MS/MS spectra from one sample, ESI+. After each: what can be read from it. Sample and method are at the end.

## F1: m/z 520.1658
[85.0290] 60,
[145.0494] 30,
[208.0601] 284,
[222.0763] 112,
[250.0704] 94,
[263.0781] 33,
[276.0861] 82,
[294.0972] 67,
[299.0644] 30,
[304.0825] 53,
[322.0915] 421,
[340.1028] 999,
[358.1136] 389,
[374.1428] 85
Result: The ion is C21H30NO14+. Estimated probability 0.98. Observed at 114 s.
Fragment ions: 358.1136: C15H20NO9+ (C6H10O5 lost); 340.1028: C15H18NO8+ (C6H12O6 lost); 322.0915: C15H16NO7+ (C6H14O7 lost); 294.0972: C14H16NO6+; 276.0861: C14H14NO5+; 250.0704: C12H12NO5+; 222.0763: C11H12NO4+; 208.0601: C10H10NO4+; 85.0290: C4H5O2+

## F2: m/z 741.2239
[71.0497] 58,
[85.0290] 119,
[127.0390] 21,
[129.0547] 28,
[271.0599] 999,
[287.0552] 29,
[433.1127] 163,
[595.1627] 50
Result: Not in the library, but it fragments like Kaempferol 3-O-neohesperidoside 7-O-glucoside (CC1OC(OC2C(Oc3c(-c4ccc(O)cc4)oc4cc(OC5OC(CO)C(O)C(O)C5O)cc(O)c4c3=O)OC(CO)C(O)C2O)C(O)C(O)C1O) offset by -15.9949 = -O. (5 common, 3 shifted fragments) So [M+H]+ of C33H40O19. Reads as one oxygen fewer (a deoxy form). Treat the relationship as a lead only. Observed at 220 s.
Fragment ions: 433.1127: C21H21O10+; 287.0552: C15H11O6+; 271.0599: C15H11O5+; 129.0547: C6H9O3+; 85.0290: C4H5O2+; 71.0497: C4H7O+

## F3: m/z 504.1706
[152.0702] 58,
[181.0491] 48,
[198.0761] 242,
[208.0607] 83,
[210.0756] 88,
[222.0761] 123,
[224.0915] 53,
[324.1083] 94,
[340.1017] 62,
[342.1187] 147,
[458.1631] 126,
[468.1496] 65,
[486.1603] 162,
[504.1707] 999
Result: Tentative composition C21H30NO13+. Estimated probability 0.90. Observed at 137 s.
Fragment ions: 504.1707: C21H30NO13+ precursor; 486.1603: C21H28NO12+ (H2O lost); 468.1496: C21H26NO11+ (2 H2O lost); 342.1187: C15H20NO8+ (C6H10O5 lost); 340.1017: C15H18NO8+ (C6H12O5 lost); 324.1083: C15H18NO7+ (C6H12O6 lost); 224.0915: C11H14NO4+; 222.0761: C11H12NO4+; 210.0756: C10H12NO4+; 208.0607: C10H10NO4+; 198.0761: C9H12NO4+; 181.0491: C9H9O4+; 152.0702: C8H10NO2+

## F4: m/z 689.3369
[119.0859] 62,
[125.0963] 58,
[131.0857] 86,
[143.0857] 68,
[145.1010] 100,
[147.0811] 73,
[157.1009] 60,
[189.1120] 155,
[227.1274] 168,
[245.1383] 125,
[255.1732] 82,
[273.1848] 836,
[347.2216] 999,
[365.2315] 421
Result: The ion is C33H53O15+. Estimated probability 0.96. Observed at 330 s.
Fragment ions: 365.2315: C21H33O5+; 347.2216: C21H31O4+; 273.1848: C18H25O2+; 245.1383: C12H21O5+; 227.1274: C12H19O4+; 189.1120: C9H17O4+; 157.1009: C12H13+; 147.0811: C10H11O+; 145.1010: C11H13+; 143.0857: C11H11+; 131.0857: C10H11+; 125.0963: C8H13O+; 119.0859: C9H11+

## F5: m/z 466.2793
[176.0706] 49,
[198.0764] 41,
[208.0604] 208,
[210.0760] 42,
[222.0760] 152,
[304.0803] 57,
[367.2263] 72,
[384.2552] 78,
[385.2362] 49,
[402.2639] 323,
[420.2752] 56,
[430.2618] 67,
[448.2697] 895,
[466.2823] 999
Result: The ion is C25H40NO7+. Estimated probability 0.99. Observed at 325 s.
Fragment ions: 466.2823: C25H40NO7+ precursor; 448.2697: C25H38NO6+ (H2O lost); 420.2752: C24H38NO5+ (CH2O2 lost); 402.2639: C24H36NO4+ (CH2O2 + H2O lost); 385.2362: C24H33O4+ (CH7NO3 lost); 367.2263: C24H31O3+ (CH9NO4 lost); 222.0760: C11H12NO4+; 210.0760: C10H12NO4+; 208.0604: C10H10NO4+; 198.0764: C9H12NO4+; 176.0706: C10H10NO2+

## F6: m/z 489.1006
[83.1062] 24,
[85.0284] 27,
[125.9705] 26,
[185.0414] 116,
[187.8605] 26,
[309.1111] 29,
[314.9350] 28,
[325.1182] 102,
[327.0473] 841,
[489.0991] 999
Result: Likely formula C21H22O12 ([M+Na]+, ion C21H22NaO12+). Estimated probability 0.94. Observed at 219 s.
Fragment ions: 489.0991: C21H22NaO12+ precursor; 327.0473: C15H12NaO7+ (C6H10O5 lost); 185.0414: C6H10NaO5+

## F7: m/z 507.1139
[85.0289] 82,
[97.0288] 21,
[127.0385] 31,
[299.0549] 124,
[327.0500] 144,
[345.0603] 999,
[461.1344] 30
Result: Likely formula C23H22O13 ([M+H]+, ion C23H23O13+). Estimated probability 0.97. Observed at 270 s.
Fragment ions: 345.0603: C17H13O8+ (C6H10O5 lost); 327.0500: C17H11O7+ (C6H12O6 lost); 299.0549: C16H11O6+; 85.0289: C4H5O2+

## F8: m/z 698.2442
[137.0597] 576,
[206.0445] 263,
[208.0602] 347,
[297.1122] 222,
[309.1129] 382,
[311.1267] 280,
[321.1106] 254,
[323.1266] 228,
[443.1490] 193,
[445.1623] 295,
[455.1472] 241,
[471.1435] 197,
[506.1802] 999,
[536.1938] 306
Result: No annotation. Observed at 229 s.

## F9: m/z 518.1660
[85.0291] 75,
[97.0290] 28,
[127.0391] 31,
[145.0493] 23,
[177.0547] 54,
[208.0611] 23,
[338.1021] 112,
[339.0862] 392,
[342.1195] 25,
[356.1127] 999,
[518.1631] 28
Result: The ion is C25H28NO11+. Estimated probability 0.98. Observed at 245 s.
Fragment ions: 518.1631: C25H28NO11+ precursor; 356.1127: C19H18NO6+ (C6H10O5 lost); 339.0862: C19H15O6+ (C6H13NO5 lost); 338.1021: C19H16NO5+ (C6H12O6 lost); 177.0547: C10H9O3+; 85.0291: C4H5O2+

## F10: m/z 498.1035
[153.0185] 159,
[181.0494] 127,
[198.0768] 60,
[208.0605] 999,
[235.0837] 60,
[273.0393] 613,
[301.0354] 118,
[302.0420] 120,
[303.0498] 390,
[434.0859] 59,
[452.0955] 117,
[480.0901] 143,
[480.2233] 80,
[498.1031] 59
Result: The ion is C24H20NO11+. Estimated probability 0.99. Observed at 255 s.
Fragment ions: 498.1031: C24H20NO11+ precursor; 434.0859: C23H16NO8+ (CH2O2 + H2O lost); 303.0498: C15H11O7+ (C9H9NO4 lost); 302.0420: C15H10O7+•; 301.0354: C15H9O7+ (C9H11NO4 lost); 273.0393: C14H9O6+; 208.0605: C10H10NO4+; 198.0768: C9H12NO4+; 181.0494: C9H9O4+; 153.0185: C7H5O4+

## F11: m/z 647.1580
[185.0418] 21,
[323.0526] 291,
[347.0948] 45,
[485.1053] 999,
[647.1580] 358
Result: Likely formula C28H32O16 ([M+Na]+, ion C28H32NaO16+). Estimated probability 0.99. Observed at 292 s.
Fragment ions: 647.1580: C28H32NaO16+ precursor; 485.1053: C22H22NaO11+ (C6H10O5 lost); 347.0948: C12H20NaO10+; 323.0526: C16H12NaO6+

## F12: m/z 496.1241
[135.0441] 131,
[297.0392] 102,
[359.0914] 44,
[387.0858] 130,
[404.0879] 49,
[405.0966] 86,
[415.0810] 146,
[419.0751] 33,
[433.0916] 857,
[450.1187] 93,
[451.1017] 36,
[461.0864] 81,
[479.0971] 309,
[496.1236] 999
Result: Likely formula C25H21NO10 ([M+H]+, ion C25H22NO10+). Estimated probability 0.92. Observed at 298 s.
Fragment ions: 496.1236: C25H22NO10+ precursor; 479.0971: C25H19O10+ (NH3 lost); 461.0864: C25H17O9+ (H2O + NH3 lost); 451.1017: C24H19O9+ (CH3NO lost); 450.1187: C24H20NO8+ (CH2O2 lost); 433.0916: C24H17O8+ (CH5NO2 lost); 415.0810: C24H15O7+ (CH7NO3 lost); 405.0966: C23H17O7+ (C2H5NO3 lost); 387.0858: C23H15O6+ (C2H7NO4 lost); 359.0914: C22H15O5+ (C3H7NO5 lost); 297.0392: C16H9O6+ (C9H13NO4 lost); 135.0441: C8H7O2+

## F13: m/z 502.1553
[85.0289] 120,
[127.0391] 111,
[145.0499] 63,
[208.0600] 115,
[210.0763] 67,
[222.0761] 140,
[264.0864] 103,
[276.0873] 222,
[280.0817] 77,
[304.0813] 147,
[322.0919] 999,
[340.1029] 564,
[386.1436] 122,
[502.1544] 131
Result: The ion is C21H28NO13+. Estimated probability 0.95. Observed at 115 s.
Fragment ions: 502.1544: C21H28NO13+ precursor; 386.1436: C17H24NO9+ (C4H4O4 lost); 340.1029: C15H18NO8+ (C6H10O5 lost); 322.0919: C15H16NO7+ (C6H12O6 lost); 304.0813: C15H14NO6+ (C6H14O7 lost); 280.0817: C13H14NO6+; 276.0873: C14H14NO5+; 264.0864: C13H14NO5+; 222.0761: C11H12NO4+; 210.0763: C10H12NO4+; 208.0600: C10H10NO4+; 145.0499: C6H9O4+; 127.0391: C6H7O3+; 85.0289: C4H5O2+

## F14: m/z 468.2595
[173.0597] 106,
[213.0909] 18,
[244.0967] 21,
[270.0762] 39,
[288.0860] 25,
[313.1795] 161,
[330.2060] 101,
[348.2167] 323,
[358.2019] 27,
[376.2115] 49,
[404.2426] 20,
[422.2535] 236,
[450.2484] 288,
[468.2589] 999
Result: Tentative composition C24H38NO8+. Estimated probability 0.70. Observed at 296 s.
Fragment ions: 468.2589: C24H38NO8+ precursor; 450.2484: C24H36NO7+ (H2O lost); 422.2535: C23H36NO6+ (CH2O2 lost); 404.2426: C23H34NO5+ (CH2O2 + H2O lost); 376.2115: C21H30NO5+ (C3H8O3 lost); 358.2019: C21H28NO4+ (C3H10O4 lost); 348.2167: C20H30NO4+ (C4H8O4 lost); 330.2060: C20H28NO3+ (C4H10O5 lost); 244.0967: C14H14NO3+; 213.0909: C14H13O2+; 173.0597: C11H9O2+

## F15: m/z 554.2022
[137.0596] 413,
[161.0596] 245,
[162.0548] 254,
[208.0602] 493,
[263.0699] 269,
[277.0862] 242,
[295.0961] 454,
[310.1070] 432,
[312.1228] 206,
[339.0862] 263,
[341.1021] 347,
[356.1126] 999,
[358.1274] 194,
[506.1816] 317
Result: Likely formula C29H31NO10 ([M+H]+, ion C29H32NO10+). Estimated probability 0.99. Observed at 230 s.
Fragment ions: 506.1816: C28H28NO8+ (CH4O2 lost); 358.1274: C19H20NO6+ (C10H12O4 lost); 356.1126: C19H18NO6+ (C10H14O4 lost); 341.1021: C19H17O6+; 339.0862: C19H15O6+; 312.1228: C18H18NO4+; 310.1070: C18H16NO4+; 295.0961: C18H15O4+; 277.0862: C18H13O3+; 263.0699: C17H11O3+; 208.0602: C10H10NO4+; 162.0548: C9H8NO2+; 161.0596: C10H9O2+; 137.0596: C8H9O2+

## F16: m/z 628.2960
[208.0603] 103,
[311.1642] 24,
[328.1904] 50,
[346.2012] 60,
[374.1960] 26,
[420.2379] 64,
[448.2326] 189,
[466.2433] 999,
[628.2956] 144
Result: The ion is C30H46NO13+. Estimated probability 0.92. Observed at 267 s.
Fragment ions: 628.2956: C30H46NO13+ precursor; 466.2433: C24H36NO8+ (C6H10O5 lost); 448.2326: C24H34NO7+ (C6H12O6 lost); 420.2379: C23H34NO6+; 346.2012: C20H28NO4+; 328.1904: C20H26NO3+; 208.0603: C10H10NO4+

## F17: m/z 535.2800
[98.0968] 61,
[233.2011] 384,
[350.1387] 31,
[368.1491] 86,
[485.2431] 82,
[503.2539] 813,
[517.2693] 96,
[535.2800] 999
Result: Likely formula C31H38N2O6 ([M+H]+, ion C31H39N2O6+). Estimated probability 0.83. Observed at 325 s.
Structure candidates for C31H38N2O6 [M+H]+, most likely first: COc1cc(C(CC(=O)N2CCCC3=CC4CC(CN5CCCCC45)C32)c2oc(C)cc(=O)c2O)ccc1O (in silico) (11%); not listed (89%)
Fragment ions: 535.2800: C31H39N2O6+ precursor; 517.2693: C31H37N2O5+ (H2O lost); 503.2539: C30H35N2O5+ (CH4O lost); 485.2431: C30H33N2O4+ (CH6O2 lost); 368.1491: C21H22NO5+ (C10H17NO lost); 233.2011: C15H25N2+; 98.0968: C6H12N+

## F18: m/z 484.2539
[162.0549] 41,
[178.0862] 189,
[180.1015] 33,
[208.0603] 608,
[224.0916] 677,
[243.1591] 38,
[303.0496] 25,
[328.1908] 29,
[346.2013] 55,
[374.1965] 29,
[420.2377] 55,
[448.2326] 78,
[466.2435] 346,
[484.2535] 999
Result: The ion is C24H38NO9+. Estimated probability 0.98. Observed at 276 s.
Fragment ions: 484.2535: C24H38NO9+ precursor; 466.2435: C24H36NO8+ (H2O lost); 448.2326: C24H34NO7+ (2 H2O lost); 420.2377: C23H34NO6+ (CH2O2 + H2O lost); 374.1965: C21H28NO5+ (C3H10O4 lost); 346.2013: C20H28NO4+ (C4H10O5 lost); 243.1591: C13H23O4+; 224.0916: C11H14NO4+; 208.0603: C10H10NO4+; 180.1015: C10H14NO2+; 178.0862: C10H12NO2+; 162.0549: C9H8NO2+

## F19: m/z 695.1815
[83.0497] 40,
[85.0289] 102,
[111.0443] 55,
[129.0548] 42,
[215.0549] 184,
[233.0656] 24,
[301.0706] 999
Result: The ion is C31H35O18+. Estimated probability 1.00. Observed at 320 s.
Fragment ions: 301.0706: C16H13O6+; 215.0549: C9H11O6+; 129.0548: C6H9O3+; 111.0443: C6H7O2+; 85.0289: C4H5O2+

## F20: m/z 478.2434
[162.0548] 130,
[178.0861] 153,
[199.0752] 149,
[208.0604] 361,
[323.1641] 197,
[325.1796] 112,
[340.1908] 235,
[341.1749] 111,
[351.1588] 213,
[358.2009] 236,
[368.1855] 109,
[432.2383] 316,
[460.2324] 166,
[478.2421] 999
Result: Likely formula C25H35NO8 ([M+H]+, ion C25H36NO8+). Estimated probability 0.83. Observed at 301 s.
Fragment ions: 478.2421: C25H36NO8+ precursor; 460.2324: C25H34NO7+ (H2O lost); 432.2383: C24H34NO6+ (CH2O2 lost); 368.1855: C22H26NO4+ (C3H10O4 lost); 358.2009: C21H28NO4+ (C4H8O4 lost); 351.1588: C22H23O4+ (C3H13NO4 lost); 341.1749: C21H25O4+ (C4H11NO4 lost); 340.1908: C21H26NO3+ (C4H10O5 lost); 325.1796: C21H25O3+ (C4H11NO5 lost); 208.0604: C10H10NO4+; 199.0752: C13H11O2+; 178.0861: C10H12NO2+; 162.0548: C9H8NO2+

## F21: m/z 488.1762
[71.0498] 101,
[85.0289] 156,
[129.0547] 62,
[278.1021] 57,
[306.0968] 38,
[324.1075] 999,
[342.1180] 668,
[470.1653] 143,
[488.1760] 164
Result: Tentative composition C21H30NO12+. Estimated probability 0.89. Observed at 115 s.
Fragment ions: 488.1760: C21H30NO12+ precursor; 470.1653: C21H28NO11+ (H2O lost); 342.1180: C15H20NO8+ (C6H10O4 lost); 324.1075: C15H18NO7+ (C6H12O5 lost); 278.1021: C14H16NO5+; 129.0547: C6H9O3+; 85.0289: C4H5O2+; 71.0498: C4H7O+

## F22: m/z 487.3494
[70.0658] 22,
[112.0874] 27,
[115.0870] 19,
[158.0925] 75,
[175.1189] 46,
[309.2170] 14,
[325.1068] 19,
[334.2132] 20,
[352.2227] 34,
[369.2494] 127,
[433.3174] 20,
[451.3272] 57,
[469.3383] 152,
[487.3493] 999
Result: Likely formula C24H46N4O6 ([M+H]+, ion C24H47N4O6+). Estimated probability 0.96. Observed at 299 s.
Fragment ions: 487.3493: C24H47N4O6+ precursor; 469.3383: C24H45N4O5+ (H2O lost); 451.3272: C24H43N4O4+ (2 H2O lost); 433.3174: C24H41N4O3+ (3 H2O lost); 369.2494: C18H33N4O4+ (C6H14O2 lost); 309.2170: C17H29N2O3+ (C7H18N2O3 lost); 175.1189: C6H15N4O2+; 158.0925: C6H12N3O2+; 115.0870: C5H11N2O+; 112.0874: C5H10N3+; 70.0658: C4H8N+

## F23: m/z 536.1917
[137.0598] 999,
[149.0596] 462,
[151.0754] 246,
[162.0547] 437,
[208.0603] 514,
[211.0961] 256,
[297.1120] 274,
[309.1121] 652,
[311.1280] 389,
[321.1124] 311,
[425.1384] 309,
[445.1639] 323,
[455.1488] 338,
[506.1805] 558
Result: Tentative composition C29H30NO9+. Estimated probability 0.81. Observed at 272 s.
Fragment ions: 506.1805: C28H28NO8+ (CH2O lost); 455.1488: C28H23O6+ (CH7NO3 lost); 445.1639: C27H25O6+ (C2H5NO3 lost); 425.1384: C27H21O5+ (C2H9NO4 lost); 321.1124: C20H17O4+; 311.1280: C19H19O4+; 309.1121: C19H17O4+; 297.1120: C18H17O4+; 211.0961: C11H15O4+; 208.0603: C10H10NO4+; 162.0547: C9H8NO2+; 151.0754: C9H11O2+; 149.0596: C9H9O2+; 137.0598: C8H9O2+

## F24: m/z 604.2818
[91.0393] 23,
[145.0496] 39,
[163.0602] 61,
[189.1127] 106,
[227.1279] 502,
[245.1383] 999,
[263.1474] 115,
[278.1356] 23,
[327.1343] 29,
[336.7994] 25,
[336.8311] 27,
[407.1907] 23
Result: Likely formula C24H42O16 ([M+NH4]+, ion C24H46NO16+). Estimated probability 0.95. Observed at 245 s.
Fragment ions: 245.1383: C12H21O5+; 227.1279: C12H19O4+; 189.1127: C9H17O4+; 163.0602: C6H11O5+

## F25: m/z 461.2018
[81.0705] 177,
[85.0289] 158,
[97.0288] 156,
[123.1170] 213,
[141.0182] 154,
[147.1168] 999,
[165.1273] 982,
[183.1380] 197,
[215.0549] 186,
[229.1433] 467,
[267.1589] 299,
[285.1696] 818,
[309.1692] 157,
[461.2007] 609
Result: Tentative composition C21H33O11+. Estimated probability 0.78. Observed at 314 s.
Fragment ions: 461.2007: C21H33O11+ precursor; 309.1692: C17H25O5+ (C4H8O6 lost); 285.1696: C15H25O5+ (C6H8O6 lost); 267.1589: C15H23O4+ (C6H10O7 lost); 229.1433: C12H21O4+; 215.0549: C9H11O6+; 183.1380: C11H19O2+; 165.1273: C11H17O+; 147.1168: C11H15+; 141.0182: C6H5O4+; 123.1170: C9H15+; 97.0288: C5H5O2+; 85.0289: C4H5O2+; 81.0705: C6H9+

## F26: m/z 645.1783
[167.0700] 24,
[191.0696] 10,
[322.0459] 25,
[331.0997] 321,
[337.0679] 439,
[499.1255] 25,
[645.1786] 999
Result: [M+Na]+ of C29H34O15: Pectolinarin, COc1ccc(-c2cc(=O)c3c(O)c(OC)c(OC4OC(COC5OC(C)C(O)C(O)C5O)C(O)C(O)C4O)cc3o2)cc1, or an isomer much like it. Estimated probability 0.92. Observed at 325 s.
Fragment ions: 645.1786: C29H34NaO15+ precursor; 499.1255: C25H23O11+ (C4H11NaO4 lost); 337.0679: C17H14NaO6+; 331.0997: C12H20NaO9+; 167.0700: C9H11O3+

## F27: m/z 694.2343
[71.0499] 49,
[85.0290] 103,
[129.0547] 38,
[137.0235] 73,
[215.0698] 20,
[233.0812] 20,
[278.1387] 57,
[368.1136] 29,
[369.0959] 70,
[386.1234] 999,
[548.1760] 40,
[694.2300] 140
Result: Likely formula C32H39NO16 ([M+H]+, ion C32H40NO16+). Estimated probability 0.94. Observed at 244 s.
Fragment ions: 694.2300: C32H40NO16+ precursor; 548.1760: C26H30NO12+ (C6H10O4 lost); 386.1234: C20H20NO7+; 369.0959: C20H17O7+; 278.1387: C15H20NO4+; 137.0235: C7H5O3+; 85.0290: C4H5O2+; 71.0499: C4H7O+

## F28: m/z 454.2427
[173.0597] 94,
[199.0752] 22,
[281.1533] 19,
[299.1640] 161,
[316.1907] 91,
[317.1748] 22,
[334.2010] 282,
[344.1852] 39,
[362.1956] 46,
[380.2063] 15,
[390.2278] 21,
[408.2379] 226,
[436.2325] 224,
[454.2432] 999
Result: Likely formula C23H35NO8 ([M+H]+, ion C23H36NO8+). Estimated probability 0.83. Observed at 277 s.
Fragment ions: 454.2432: C23H36NO8+ precursor; 436.2325: C23H34NO7+ (H2O lost); 408.2379: C22H34NO6+ (CH2O2 lost); 390.2278: C22H32NO5+ (CH2O2 + H2O lost); 380.2063: C20H30NO6+ (C3H6O2 lost); 362.1956: C20H28NO5+ (C3H8O3 lost); 344.1852: C20H26NO4+ (C3H10O4 lost); 334.2010: C19H28NO4+ (C4H8O4 lost); 317.1748: C19H25O4+ (C4H11NO4 lost); 316.1907: C19H26NO3+ (C4H10O5 lost); 199.0752: C13H11O2+; 173.0597: C11H9O2+

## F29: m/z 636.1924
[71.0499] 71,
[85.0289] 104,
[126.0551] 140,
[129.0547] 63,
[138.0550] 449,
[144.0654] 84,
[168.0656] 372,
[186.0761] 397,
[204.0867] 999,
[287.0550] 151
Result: The ion is C29H34NO15+. Likely class: Flavonoids. Estimated probability 1.00. Observed at 280 s.
Fragment ions: 287.0550: C15H11O6+; 204.0867: C8H14NO5+; 186.0761: C8H12NO4+; 168.0656: C8H10NO3+; 144.0654: C6H10NO3+; 138.0550: C7H8NO2+; 129.0547: C6H9O3+; 126.0551: C6H8NO2+; 85.0289: C4H5O2+; 71.0499: C4H7O+

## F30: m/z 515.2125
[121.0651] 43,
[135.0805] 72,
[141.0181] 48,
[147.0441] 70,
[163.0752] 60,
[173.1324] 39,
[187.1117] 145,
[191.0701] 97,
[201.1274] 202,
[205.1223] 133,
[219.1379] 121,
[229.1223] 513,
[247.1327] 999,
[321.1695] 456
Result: Likely formula C24H34O12 ([M+H]+, ion C24H35O12+). Estimated probability 0.71. Observed at 286 s.
Structure candidates for C24H34O12 [M+H]+, most likely first: CC(C=CC1(O)C(C)=CC(=O)CC1(C)C)=CC(=O)OCC(O)COC1OC(C(=O)O)C(O)C(O)C1O (in silico) (7%); CC(C=CC1(O)C(C)=CC(=O)CC1(C)C)=CC(=O)OCC(CO)OC1OC(C(=O)O)C(O)C(O)C1O (in silico) (3%); not listed (90%)
Fragment ions: 321.1695: C18H25O5+ (C6H10O7 lost); 247.1327: C15H19O3+; 229.1223: C15H17O2+; 219.1379: C14H19O2+; 205.1223: C13H17O2+; 201.1274: C14H17O+; 191.0701: C11H11O3+; 187.1117: C13H15O+; 163.0752: C10H11O2+; 147.0441: C9H7O2+; 141.0181: C6H5O4+; 135.0805: C9H11O+; 121.0651: C8H9O+

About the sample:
Source: Baptisia
Instrument: Orbitrap Fusion
Setting: botanical garden, adult live plants
Project: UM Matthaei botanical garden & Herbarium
Tags: Plant peptides
Accession: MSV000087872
